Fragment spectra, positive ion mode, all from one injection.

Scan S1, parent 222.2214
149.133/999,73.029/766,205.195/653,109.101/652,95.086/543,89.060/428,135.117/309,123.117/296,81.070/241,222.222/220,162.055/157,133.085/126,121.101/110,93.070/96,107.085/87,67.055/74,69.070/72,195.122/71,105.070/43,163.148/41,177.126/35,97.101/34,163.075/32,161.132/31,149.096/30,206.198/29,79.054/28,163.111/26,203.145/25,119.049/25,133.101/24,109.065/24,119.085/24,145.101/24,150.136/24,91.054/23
Ion formula C15H28N+; adduct and structure open. (p = 0.99). Elutes at 2.9 min.
Annotated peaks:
- m/z 67.055 C5H7+ (loss of C10H21N)
- m/z 69.070 C5H9+ (loss of C10H19N)
- m/z 81.070 C6H9+ (loss of C9H19N)
- m/z 93.070 C7H9+ (loss of C8H19N)
- m/z 95.086 C7H11+ (loss of C8H17N)
- m/z 105.070 C8H9+ (loss of C7H19N)
- m/z 107.085 C8H11+ (loss of C7H17N)
- m/z 109.101 C8H13+ (loss of C7H15N)
- m/z 121.101 C9H13+ (loss of C6H15N)
- m/z 123.117 C9H15+ (loss of C6H13N)
- m/z 135.117 C10H15+ (loss of C5H13N)
- m/z 149.133 C11H17+ (loss of C4H11N)
- m/z 163.148 C12H19+ (loss of C3H9N)
- m/z 205.195 C15H25+ (loss of NH3)
- m/z 222.222 C15H28N+ (precursor)

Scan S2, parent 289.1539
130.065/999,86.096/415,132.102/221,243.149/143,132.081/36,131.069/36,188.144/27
C16H21N2O3+; most likely C16H20N2O3 as [M+H]+. No structure assigned. (p = 1.00). Elutes at 3.0 min.
Candidates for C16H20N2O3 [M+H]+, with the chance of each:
- Indole-3-acetyl-L-leucine, CC(C)CC(NC(=O)Cc1c[nH]c2ccccc12)C(=O)O, p=17%
- Indole-3-acetyl-L-isoleucine, CCC(C)C(NC(=O)Cc1c[nH]c2ccccc12)C(=O)O, p=16%
- not listed, p=67%
Annotated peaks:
- m/z 86.096 C5H12N+
- m/z 130.065 C9H8N+ (loss of C7H13NO3)
- m/z 132.102 C6H14NO2+ (loss of C10H7NO)
- m/z 243.149 C15H19N2O+ (loss of CH2O2)

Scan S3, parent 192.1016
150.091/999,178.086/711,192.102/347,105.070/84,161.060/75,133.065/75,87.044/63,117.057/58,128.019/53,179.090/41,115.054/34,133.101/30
Ion formula C11H14NO2+; adduct and structure open. (p = 1.00). Elutes at 3.0 min.
Annotated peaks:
- m/z 87.044 C4H7O2+ (loss of C7H7N)
- m/z 105.070 C8H9+ (loss of C3H5NO2)
- m/z 133.065 C9H9O+ (loss of C2H5NO)
- m/z 150.091 C9H12NO+ (loss of C2H2O)
- m/z 161.060 C10H9O2+ (loss of CH5N)
- m/z 178.086 C10H12NO2+ (loss of CH2)
- m/z 192.102 C11H14NO2+ (precursor)

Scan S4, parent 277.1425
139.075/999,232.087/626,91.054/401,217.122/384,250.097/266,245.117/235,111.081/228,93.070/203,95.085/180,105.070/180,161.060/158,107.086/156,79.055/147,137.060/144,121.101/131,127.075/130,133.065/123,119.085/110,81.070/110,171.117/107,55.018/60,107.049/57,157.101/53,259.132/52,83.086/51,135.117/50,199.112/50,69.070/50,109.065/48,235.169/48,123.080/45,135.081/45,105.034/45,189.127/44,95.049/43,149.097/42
Ion formula C16H21O4+; adduct and structure open. (p = 0.98). Elutes at 3.0 min.
Annotated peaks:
- m/z 55.018 C3H3O+
- m/z 69.070 C5H9+
- m/z 79.055 C6H7+ (loss of C10H14O4)
- m/z 81.070 C6H9+ (loss of C10H12O4)
- m/z 83.086 C6H11+ (loss of C10H10O4)
- m/z 91.054 C7H7+ (loss of C9H14O4)
- m/z 93.070 C7H9+ (loss of C9H12O4)
- m/z 95.049 C6H7O+ (loss of C10H14O3)
- m/z 95.085 C7H11+ (loss of C9H10O4)
- m/z 105.034 C7H5O+ (loss of C9H16O3)
- m/z 105.070 C8H9+ (loss of C8H12O4)
- m/z 107.049 C7H7O+ (loss of C9H14O3)
- m/z 107.086 C8H11+ (loss of C8H10O4)
- m/z 109.065 C7H9O+ (loss of C9H12O3)
- m/z 111.081 C7H11O+ (loss of C9H10O3)
- m/z 119.085 C9H11+ (loss of C7H10O4)
- m/z 121.101 C9H13+ (loss of C7H8O4)
- m/z 123.080 C8H11O+ (loss of C8H10O3)
- m/z 127.075 C7H11O2+ (loss of C9H10O2)
- m/z 133.065 C9H9O+ (loss of C7H12O3)
- m/z 135.081 C9H11O+ (loss of C7H10O3)
- m/z 135.117 C10H15+ (loss of C6H6O4)
- m/z 137.060 C8H9O2+ (loss of C8H12O2)
- m/z 139.075 C8H11O2+ (loss of C8H10O2)
- m/z 149.097 C10H13O+ (loss of C6H8O3)
- m/z 157.101 C12H13+ (loss of C4H8O4)
- m/z 161.060 C10H9O2+ (loss of C6H12O2)
- m/z 171.117 C13H15+ (loss of C3H6O4)
- m/z 189.127 C13H17O+ (loss of C3H4O3)
- m/z 199.112 C14H15O+ (loss of C2H6O3)
- m/z 217.122 C14H17O2+ (loss of C2H4O2)
- m/z 245.117 C15H17O3+ (loss of CH4O)
- m/z 259.132 C16H19O3+ (loss of H2O)

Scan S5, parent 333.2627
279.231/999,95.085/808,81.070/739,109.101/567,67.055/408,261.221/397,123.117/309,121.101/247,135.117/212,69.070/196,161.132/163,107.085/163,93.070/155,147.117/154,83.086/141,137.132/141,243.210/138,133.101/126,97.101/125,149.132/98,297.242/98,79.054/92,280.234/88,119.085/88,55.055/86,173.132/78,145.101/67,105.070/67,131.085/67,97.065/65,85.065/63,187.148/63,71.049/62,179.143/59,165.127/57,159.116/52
C18H37O5+; most likely C18H36O5 as [M+H]+. No structure assigned. Class: Fatty Acyls. (p = 0.97). Elutes at 3.0 min.
Candidates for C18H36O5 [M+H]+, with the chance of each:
- CCCCCC(O)C(O)CC(O)CCCCCCCCC(=O)O (in silico), p=5%
- 9,10,13-trihydroxystearic acid, CCCCCC(O)CCC(O)C(O)CCCCCCCC(=O)O, p=4%
- 9,12,13-trihydroxyoctadecanoic acid, CCCCCC(O)C(O)CCC(O)CCCCCCCC(=O)O (in silico), p=3%
- not listed, p=88%
Annotated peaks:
- m/z 55.055 C4H7+
- m/z 67.055 C5H7+
- m/z 69.070 C5H9+
- m/z 71.049 C4H7O+
- m/z 79.054 C6H7+
- m/z 81.070 C6H9+
- m/z 83.086 C6H11+
- m/z 85.065 C5H9O+
- m/z 93.070 C7H9+
- m/z 95.085 C7H11+
- m/z 97.065 C6H9O+
- m/z 97.101 C7H13+
- m/z 105.070 C8H9+
- m/z 107.085 C8H11+
- m/z 109.101 C8H13+
- m/z 119.085 C9H11+
- m/z 121.101 C9H13+
- m/z 123.117 C9H15+
- m/z 131.085 C10H11+
- m/z 133.101 C10H13+
- m/z 135.117 C10H15+ (loss of C8H22O5)
- m/z 137.132 C10H17+ (loss of C8H20O5)
- m/z 145.101 C11H13+ (loss of C7H24O5)
- m/z 147.117 C11H15+ (loss of C7H22O5)
- m/z 149.132 C11H17+ (loss of C7H20O5)
- m/z 159.116 C12H15+ (loss of C6H22O5)
- m/z 161.132 C12H17+ (loss of C6H20O5)
- m/z 165.127 C11H17O+ (loss of C7H20O4)
- m/z 173.132 C13H17+ (loss of C5H20O5)
- m/z 179.143 C12H19O+ (loss of C6H18O4)
- m/z 243.210 C18H27+ (loss of H10O5)
- m/z 261.221 C18H29O+ (loss of H8O4)
- m/z 279.231 C18H31O2+ (loss of 3 H2O)
- m/z 297.242 C18H33O3+ (loss of 2 H2O)

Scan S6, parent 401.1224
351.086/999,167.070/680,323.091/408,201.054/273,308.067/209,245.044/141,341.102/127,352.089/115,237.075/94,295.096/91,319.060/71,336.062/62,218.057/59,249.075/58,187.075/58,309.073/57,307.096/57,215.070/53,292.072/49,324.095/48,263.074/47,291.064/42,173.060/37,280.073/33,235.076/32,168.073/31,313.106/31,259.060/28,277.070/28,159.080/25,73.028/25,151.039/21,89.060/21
C21H21O8+; most likely C21H20O8 as [M+H]+. No structure assigned. (p = 0.92). Elutes at 3.1 min.
Candidates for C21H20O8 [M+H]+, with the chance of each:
- COC(=O)C1C(C(=O)O)=Cc2cc(OC)c(O)cc2C1c1ccc(O)c(OC)c1, p=18%
- COC(=O)C(=Cc1ccc(O)c(OC)c1)C(=Cc1ccc(O)c(OC)c1)C(=O)O, p=17%
- COC(=O)C1C(=Cc2ccc(O)c(OC)c2)C(=O)OC1c1ccc(O)c(OC)c1, p=15%
- not listed, p=50%
Annotated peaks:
- m/z 167.070 C9H11O3+
- m/z 187.075 C12H11O2+
- m/z 201.054 C12H9O3+
- m/z 215.070 C13H11O3+ (loss of C8H10O5)
- m/z 237.075 C12H13O5+ (loss of C9H8O3)
- m/z 245.044 C13H9O5+ (loss of C8H12O3)
- m/z 249.075 C13H13O5+ (loss of C8H8O3)
- m/z 291.064 C18H11O4+ (loss of C3H10O4)
- m/z 295.096 C18H15O4+ (loss of C3H6O4)
- m/z 307.096 C19H15O4+ (loss of C2H6O4)
- m/z 308.067 C18H12O5+•
- m/z 319.060 C19H11O5+ (loss of C2H10O3)
- m/z 323.091 C19H15O5+ (loss of C2H6O3)
- m/z 341.102 C19H17O6+ (loss of C2H4O2)
- m/z 351.086 C20H15O6+ (loss of CH6O2)

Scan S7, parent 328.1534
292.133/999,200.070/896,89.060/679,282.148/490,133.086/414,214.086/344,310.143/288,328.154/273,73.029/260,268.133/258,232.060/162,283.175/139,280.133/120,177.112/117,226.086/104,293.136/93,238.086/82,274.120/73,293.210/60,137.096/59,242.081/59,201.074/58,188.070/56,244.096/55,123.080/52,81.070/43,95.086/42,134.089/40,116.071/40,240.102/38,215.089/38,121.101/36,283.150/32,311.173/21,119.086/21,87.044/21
C19H22NO4+; most likely C19H21NO4 as [M+H]+. No structure assigned. (p = 0.98). Elutes at 3.1 min.
Candidates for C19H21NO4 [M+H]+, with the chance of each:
- Citridone H, CC=C(C)C1Oc2[nH]cc(-c3ccccc3)c(=O)c2C(O)C1(C)O, p=24%
- CC(=CCO)C1Oc2[nH]cc(-c3ccccc3)c(=O)c2C1(C)CO, p=12%
- CC(=CC1(C)c2c(O)ncc(-c3ccccc3)c2OC1O)C(C)O, p=6%
- not listed, p=58%
Annotated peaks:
- m/z 73.029 C3H5O2+
- m/z 81.070 C6H9+
- m/z 95.086 C7H11+
- m/z 123.080 C8H11O+
- m/z 137.096 C9H13O+ (loss of C10H9NO3)
- m/z 188.070 C11H10NO2+ (loss of C8H12O2)
- m/z 200.070 C12H10NO2+ (loss of C7H12O2)
- m/z 214.086 C13H12NO2+ (loss of C6H10O2)
- m/z 226.086 C14H12NO2+ (loss of C5H10O2)
- m/z 232.060 C12H10NO4+ (loss of C7H12)
- m/z 238.086 C15H12NO2+ (loss of C4H10O2)
- m/z 242.081 C14H12NO3+ (loss of C5H10O)
- m/z 244.096 C14H14NO3+ (loss of C5H8O)
- m/z 268.133 C17H18NO2+ (loss of C2H4O2)
- m/z 280.133 C18H18NO2+ (loss of CH4O2)
- m/z 282.148 C18H20NO2+ (loss of CH2O2)
- m/z 292.133 C19H18NO2+ (loss of 2 H2O)
- m/z 310.143 C19H20NO3+ (loss of H2O)
- m/z 328.154 C19H22NO4+ (precursor)

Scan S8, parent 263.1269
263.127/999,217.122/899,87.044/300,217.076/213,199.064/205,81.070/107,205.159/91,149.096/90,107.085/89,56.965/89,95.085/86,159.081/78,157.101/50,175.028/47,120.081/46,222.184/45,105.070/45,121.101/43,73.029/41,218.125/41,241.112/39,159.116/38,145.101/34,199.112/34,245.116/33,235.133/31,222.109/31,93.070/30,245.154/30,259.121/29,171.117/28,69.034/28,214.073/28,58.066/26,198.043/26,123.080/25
Ion formula C15H19O4+; adduct and structure open. (p = 1.00). Elutes at 3.2 min.
Annotated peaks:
- m/z 73.029 C3H5O2+ (loss of C12H14O2)
- m/z 81.070 C6H9+ (loss of C9H10O4)
- m/z 87.044 C4H7O2+ (loss of C11H12O2)
- m/z 95.085 C7H11+ (loss of C8H8O4)
- m/z 105.070 C8H9+ (loss of C7H10O4)
- m/z 107.085 C8H11+ (loss of C7H8O4)
- m/z 121.101 C9H13+ (loss of C6H6O4)
- m/z 149.096 C10H13O+ (loss of C5H6O3)
- m/z 157.101 C12H13+ (loss of C3H6O4)
- m/z 159.081 C11H11O+ (loss of C4H8O3)
- m/z 159.116 C12H15+ (loss of C3H4O4)
- m/z 217.122 C14H17O2+ (loss of CH2O2)
- m/z 263.127 C15H19O4+ (precursor)

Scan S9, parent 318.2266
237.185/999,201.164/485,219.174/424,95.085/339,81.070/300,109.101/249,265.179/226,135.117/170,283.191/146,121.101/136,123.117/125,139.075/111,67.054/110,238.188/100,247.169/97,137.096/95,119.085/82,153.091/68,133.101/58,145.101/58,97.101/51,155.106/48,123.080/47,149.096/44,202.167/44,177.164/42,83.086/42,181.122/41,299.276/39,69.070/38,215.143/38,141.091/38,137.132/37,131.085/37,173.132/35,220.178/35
C16H32NO5+; most likely C16H28O5 as [M+NH4]+. No structure assigned. (p = 0.99). Elutes at 3.2 min.
Annotated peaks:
- m/z 67.054 C5H7+
- m/z 81.070 C6H9+
- m/z 83.086 C6H11+
- m/z 95.085 C7H11+
- m/z 97.101 C7H13+
- m/z 109.101 C8H13+
- m/z 119.085 C9H11+ (loss of C7H21NO5)
- m/z 121.101 C9H13+ (loss of C7H19NO5)
- m/z 123.080 C8H11O+ (loss of C8H21NO4)
- m/z 123.117 C9H15+ (loss of C7H17NO5)
- m/z 133.101 C10H13+ (loss of C6H19NO5)
- m/z 135.117 C10H15+ (loss of C6H17NO5)
- m/z 137.096 C9H13O+ (loss of C7H19NO4)
- m/z 139.075 C8H11O2+ (loss of C8H21NO3)
- m/z 145.101 C11H13+ (loss of C5H19NO5)
- m/z 149.096 C10H13O+ (loss of C6H19NO4)
- m/z 153.091 C9H13O2+ (loss of C7H19NO3)
- m/z 155.106 C9H15O2+ (loss of C7H17NO3)
- m/z 177.164 C13H21+ (loss of C3H11NO5)
- m/z 201.164 C15H21+ (loss of CH11NO5)
- m/z 219.174 C15H23O+ (loss of CH9NO4)
- m/z 237.185 C15H25O2+ (loss of CH7NO3)
- m/z 247.169 C16H23O2+ (loss of H9NO3)
- m/z 265.179 C16H25O3+ (loss of 2 H2O + NH3)
- m/z 283.191 C16H27O4+ (loss of H2O + NH3)

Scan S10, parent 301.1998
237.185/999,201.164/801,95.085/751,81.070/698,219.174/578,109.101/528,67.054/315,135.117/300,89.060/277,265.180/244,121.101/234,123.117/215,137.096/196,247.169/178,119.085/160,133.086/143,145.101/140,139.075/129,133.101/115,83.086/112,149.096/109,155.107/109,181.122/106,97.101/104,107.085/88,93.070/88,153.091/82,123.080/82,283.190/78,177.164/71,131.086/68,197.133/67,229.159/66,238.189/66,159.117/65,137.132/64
Level 3: related to the [M+H]+ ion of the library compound, O=C(O)CCCCCCCCCCC(=O)CCCCC(=O)O, with -CH2 (-14.0157 Da). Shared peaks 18, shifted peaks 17. Formula C16H28O5, [M+H]+. Likely change: one CH2 fewer (demethylated form or lower homolog). The link is tentative. Elutes at 3.2 min.
Annotated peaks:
- m/z 67.054 C5H7+
- m/z 81.070 C6H9+
- m/z 83.086 C6H11+
- m/z 93.070 C7H9+
- m/z 95.085 C7H11+
- m/z 97.101 C7H13+
- m/z 107.085 C8H11+ (loss of C8H18O5)
- m/z 109.101 C8H13+ (loss of C8H16O5)
- m/z 119.085 C9H11+ (loss of C7H18O5)
- m/z 121.101 C9H13+ (loss of C7H16O5)
- m/z 123.080 C8H11O+ (loss of C8H18O4)
- m/z 123.117 C9H15+ (loss of C7H14O5)
- m/z 131.086 C10H11+ (loss of C6H18O5)
- m/z 133.101 C10H13+ (loss of C6H16O5)
- m/z 135.117 C10H15+ (loss of C6H14O5)
- m/z 137.096 C9H13O+ (loss of C7H16O4)
- m/z 137.132 C10H17+ (loss of C6H12O5)
- m/z 145.101 C11H13+ (loss of C5H16O5)
- m/z 149.096 C10H13O+ (loss of C6H16O4)
- m/z 155.107 C9H15O2+ (loss of C7H14O3)
- m/z 159.117 C12H15+ (loss of C4H14O5)
- m/z 181.122 C11H17O2+ (loss of C5H12O3)
- m/z 201.164 C15H21+ (loss of CH8O5)
- m/z 219.174 C15H23O+ (loss of CH6O4)
- m/z 229.159 C16H21O+ (loss of H8O4)
- m/z 237.185 C15H25O2+ (loss of CH2O2 + H2O)
- m/z 247.169 C16H23O2+ (loss of 3 H2O)
- m/z 265.180 C16H25O3+ (loss of 2 H2O)
- m/z 283.190 C16H27O4+ (loss of H2O)

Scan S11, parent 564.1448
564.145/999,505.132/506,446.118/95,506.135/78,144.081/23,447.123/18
Unassigned. Elutes at 3.3 min.

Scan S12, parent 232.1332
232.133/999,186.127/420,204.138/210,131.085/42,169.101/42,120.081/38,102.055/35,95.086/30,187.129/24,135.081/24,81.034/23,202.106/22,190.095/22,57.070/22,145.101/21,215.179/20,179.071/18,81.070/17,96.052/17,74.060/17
Ion formula C14H18NO2+; adduct and structure open. (p = 0.97). Elutes at 3.3 min.
Annotated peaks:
- m/z 57.070 C4H9+ (loss of C10H9NO2)
- m/z 81.034 C5H5O+ (loss of C9H13NO)
- m/z 81.070 C6H9+ (loss of C8H9NO2)
- m/z 95.086 C7H11+ (loss of C7H7NO2)
- m/z 102.055 C4H8NO2+ (loss of C10H10)
- m/z 120.081 C8H10N+ (loss of C6H8O2)
- m/z 131.085 C10H11+ (loss of C4H7NO2)
- m/z 135.081 C9H11O+ (loss of C5H7NO)
- m/z 145.101 C11H13+ (loss of C3H5NO2)
- m/z 169.101 C13H13+ (loss of CH5NO2)
- m/z 186.127 C13H16N+ (loss of CH2O2)
- m/z 204.138 C13H18NO+ (loss of CO)
- m/z 232.133 C14H18NO2+ (precursor)

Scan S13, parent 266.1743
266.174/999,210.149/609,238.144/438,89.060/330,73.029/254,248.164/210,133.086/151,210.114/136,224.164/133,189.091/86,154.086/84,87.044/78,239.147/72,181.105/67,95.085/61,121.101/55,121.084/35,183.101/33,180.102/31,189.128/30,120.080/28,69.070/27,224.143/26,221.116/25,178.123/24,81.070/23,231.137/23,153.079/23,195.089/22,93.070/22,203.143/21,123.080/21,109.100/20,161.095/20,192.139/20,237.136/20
Ion formula C15H24NO3+; adduct and structure open. (p = 1.00). Elutes at 3.3 min.
Annotated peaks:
- m/z 69.070 C5H9+ (loss of C10H15NO3)
- m/z 73.029 C3H5O2+ (loss of C12H19NO)
- m/z 87.044 C4H7O2+ (loss of C11H17NO)
- m/z 95.085 C7H11+ (loss of C8H13NO3)
- m/z 121.101 C9H13+ (loss of C6H11NO3)
- m/z 154.086 C8H12NO2+ (loss of C7H12O)
- m/z 180.102 C10H14NO2+ (loss of C5H10O)
- m/z 183.101 C10H15O3+ (loss of C5H9N)
- m/z 189.091 C12H13O2+ (loss of C3H11NO)
- m/z 189.128 C13H17O+ (loss of C2H7NO2)
- m/z 210.149 C12H20NO2+ (loss of C3H4O)
- m/z 221.116 C13H17O3+ (loss of C2H7N)
- m/z 224.164 C13H22NO2+ (loss of C2H2O)
- m/z 238.144 C13H20NO3+ (loss of C2H4)
- m/z 248.164 C15H22NO2+ (loss of H2O)
- m/z 266.174 C15H24NO3+ (precursor)

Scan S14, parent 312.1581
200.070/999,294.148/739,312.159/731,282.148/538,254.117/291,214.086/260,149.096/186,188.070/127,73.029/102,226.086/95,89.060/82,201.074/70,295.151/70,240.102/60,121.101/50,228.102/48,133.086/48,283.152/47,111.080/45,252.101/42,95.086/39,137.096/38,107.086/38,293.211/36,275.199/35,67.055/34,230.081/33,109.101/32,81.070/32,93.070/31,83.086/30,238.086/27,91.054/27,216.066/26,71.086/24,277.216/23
Ion formula C19H22NO3+; adduct and structure open. (p = 1.00). Elutes at 3.3 min.
Candidates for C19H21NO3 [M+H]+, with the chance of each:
- CC=C(C)C1Oc2c(-c3ccccc3)cnc(O)c2C1(C)CO, p=18%
- CJ-16, CC=C(C)C1Oc2[nH]cc(-c3ccccc3)c(=O)c2C1(C)CO, p=4%
- not listed, p=78%
Annotated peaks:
- m/z 73.029 C3H5O2+
- m/z 111.080 C7H11O+
- m/z 121.101 C9H13+ (loss of C10H9NO3)
- m/z 149.096 C10H13O+ (loss of C9H9NO2)
- m/z 188.070 C11H10NO2+ (loss of C8H12O)
- m/z 200.070 C12H10NO2+ (loss of C7H12O)
- m/z 214.086 C13H12NO2+ (loss of C6H10O)
- m/z 226.086 C14H12NO2+ (loss of C5H10O)
- m/z 228.102 C14H14NO2+ (loss of C5H8O)
- m/z 240.102 C15H14NO2+ (loss of C4H8O)
- m/z 252.101 C16H14NO2+ (loss of C3H8O)
- m/z 254.117 C16H16NO2+ (loss of C3H6O)
- m/z 282.148 C18H20NO2+ (loss of CH2O)
- m/z 294.148 C19H20NO2+ (loss of H2O)
- m/z 312.159 C19H22NO3+ (precursor)

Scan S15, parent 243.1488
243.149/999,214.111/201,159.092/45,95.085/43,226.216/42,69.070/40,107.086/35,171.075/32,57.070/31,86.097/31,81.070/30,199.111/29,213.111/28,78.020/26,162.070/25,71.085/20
C15H19N2O+; most likely C15H18N2O as [M+H]+. No structure assigned. (p = 0.81). Elutes at 3.3 min.
Annotated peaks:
- m/z 57.070 C4H9+ (loss of C11H10N2O)
- m/z 69.070 C5H9+ (loss of C10H10N2O)
- m/z 71.085 C5H11+ (loss of C10H8N2O)
- m/z 81.070 C6H9+ (loss of C9H10N2O)
- m/z 86.097 C5H12N+ (loss of C10H7NO)
- m/z 95.085 C7H11+ (loss of C8H8N2O)
- m/z 107.086 C8H11+ (loss of C7H8N2O)
- m/z 159.092 C10H11N2+ (loss of C5H8O)
- m/z 199.111 C14H15O+ (loss of CH4N2)
- m/z 214.111 C13H14N2O+•
- m/z 243.149 C15H19N2O+ (precursor)

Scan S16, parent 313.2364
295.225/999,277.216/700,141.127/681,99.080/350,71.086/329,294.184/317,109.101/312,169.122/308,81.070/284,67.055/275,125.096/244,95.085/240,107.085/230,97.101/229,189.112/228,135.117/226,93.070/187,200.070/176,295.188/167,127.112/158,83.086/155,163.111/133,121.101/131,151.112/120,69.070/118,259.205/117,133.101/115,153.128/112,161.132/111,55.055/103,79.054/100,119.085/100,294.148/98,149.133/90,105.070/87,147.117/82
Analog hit: 8-hydroxy-8-(3-octyloxiran-2-yl)octanoic acid | CCCCCCCCC1OC1C(O)CCCCCCC(=O)O | [M+H-H2O]+ | delta +15.9949 | +O. 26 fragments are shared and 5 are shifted. Ion formula C18H33O4+. The scaffold is a hypothesis. Elutes at 3.3 min.
Annotated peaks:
- m/z 55.055 C4H7+
- m/z 67.055 C5H7+
- m/z 69.070 C5H9+
- m/z 71.086 C5H11+
- m/z 79.054 C6H7+
- m/z 81.070 C6H9+
- m/z 83.086 C6H11+
- m/z 93.070 C7H9+
- m/z 95.085 C7H11+
- m/z 97.101 C7H13+
- m/z 99.080 C6H11O+
- m/z 105.070 C8H9+
- m/z 107.085 C8H11+
- m/z 109.101 C8H13+
- m/z 119.085 C9H11+ (loss of C9H22O4)
- m/z 121.101 C9H13+ (loss of C9H20O4)
- m/z 125.096 C8H13O+ (loss of C10H20O3)
- m/z 135.117 C10H15+ (loss of C8H18O4)
- m/z 141.127 C9H17O+ (loss of C9H16O3)
- m/z 147.117 C11H15+ (loss of C7H18O4)
- m/z 149.133 C11H17+ (loss of C7H16O4)
- m/z 151.112 C10H15O+ (loss of C8H18O3)
- m/z 153.128 C10H17O+ (loss of C8H16O3)
- m/z 161.132 C12H17+ (loss of C6H16O4)
- m/z 163.111 C11H15O+ (loss of C7H18O3)
- m/z 259.205 C18H27O+ (loss of 3 H2O)
- m/z 277.216 C18H29O2+ (loss of 2 H2O)
- m/z 295.225 C18H31O3+ (loss of H2O)

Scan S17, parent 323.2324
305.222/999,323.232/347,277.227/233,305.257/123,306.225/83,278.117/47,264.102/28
Level 4: C18H30N2O3 | [M+H]+. Elutes at 3.3 min.
Annotated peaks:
- m/z 277.227 C17H29N2O+ (loss of CH2O2)
- m/z 305.222 C18H29N2O2+ (loss of H2O)
- m/z 323.232 C18H31N2O3+ (precursor)

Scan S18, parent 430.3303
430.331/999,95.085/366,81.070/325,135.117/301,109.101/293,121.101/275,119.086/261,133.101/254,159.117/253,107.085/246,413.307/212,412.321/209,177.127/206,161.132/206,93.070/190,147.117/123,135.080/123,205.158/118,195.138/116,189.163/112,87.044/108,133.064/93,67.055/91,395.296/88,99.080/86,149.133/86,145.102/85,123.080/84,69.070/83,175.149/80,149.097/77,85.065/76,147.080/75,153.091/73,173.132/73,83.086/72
Ion formula C27H44NO3+; adduct and structure open. (p = 0.99). Elutes at 3.3 min.
Annotated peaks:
- m/z 67.055 C5H7+
- m/z 69.070 C5H9+
- m/z 81.070 C6H9+
- m/z 83.086 C6H11+
- m/z 85.065 C5H9O+
- m/z 87.044 C4H7O2+
- m/z 93.070 C7H9+
- m/z 95.085 C7H11+
- m/z 99.080 C6H11O+
- m/z 107.085 C8H11+
- m/z 109.101 C8H13+
- m/z 119.086 C9H11+
- m/z 121.101 C9H13+
- m/z 123.080 C8H11O+
- m/z 133.064 C9H9O+
- m/z 133.101 C10H13+
- m/z 135.080 C9H11O+
- m/z 135.117 C10H15+
- m/z 145.102 C11H13+
- m/z 147.080 C10H11O+
- m/z 147.117 C11H15+
- m/z 149.097 C10H13O+
- m/z 149.133 C11H17+
- m/z 153.091 C9H13O2+
- m/z 159.117 C12H15+
- m/z 161.132 C12H17+
- m/z 173.132 C13H17+
- m/z 175.149 C13H19+
- m/z 177.127 C12H17O+
- m/z 189.163 C14H21+
- m/z 195.138 C12H19O2+
- m/z 205.158 C14H21O+
- m/z 395.296 C27H39O2+ (loss of H2O + NH3)
- m/z 412.321 C27H42NO2+ (loss of H2O)
- m/z 413.307 C27H41O3+ (loss of NH3)
- m/z 430.331 C27H44NO3+ (precursor)

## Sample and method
Source given for the study: environmental samples
Mass spectrometer: Q Exactive
Preparation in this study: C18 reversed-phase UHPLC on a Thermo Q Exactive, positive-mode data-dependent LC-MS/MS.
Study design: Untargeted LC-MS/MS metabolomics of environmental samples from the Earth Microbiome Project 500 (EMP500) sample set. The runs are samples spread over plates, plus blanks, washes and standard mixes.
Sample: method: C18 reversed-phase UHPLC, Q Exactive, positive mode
Dataset: EMP 500 Metabolomics
